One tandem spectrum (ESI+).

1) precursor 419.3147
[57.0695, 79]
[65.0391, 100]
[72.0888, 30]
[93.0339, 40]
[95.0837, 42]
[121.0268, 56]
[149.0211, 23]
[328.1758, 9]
Neutral formula C26H42O4 ([M+H]+); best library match Diisononyl phthalate, SMILES c1cccc(C(=O)OCCCCCCC(C)C)c1C(=O)OCCCCCCC(C)C. Regioisomers cannot be ruled out by MS2. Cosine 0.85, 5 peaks. RT = 13.1 min.
Fragment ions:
m/z 57.0695 C4H9+
m/z 65.0391 C5H5+
m/z 93.0339 C6H5O+

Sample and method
Species: Tunicata
Instrument: 6545 Q-TOF LC/MS
Study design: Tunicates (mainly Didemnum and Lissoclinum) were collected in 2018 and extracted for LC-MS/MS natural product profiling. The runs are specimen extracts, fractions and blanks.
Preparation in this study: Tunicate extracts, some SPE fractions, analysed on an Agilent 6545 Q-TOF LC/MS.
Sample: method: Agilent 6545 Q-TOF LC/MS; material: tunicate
Title: South African Tunicate 2018 collection in Algoa Bay
MassIVE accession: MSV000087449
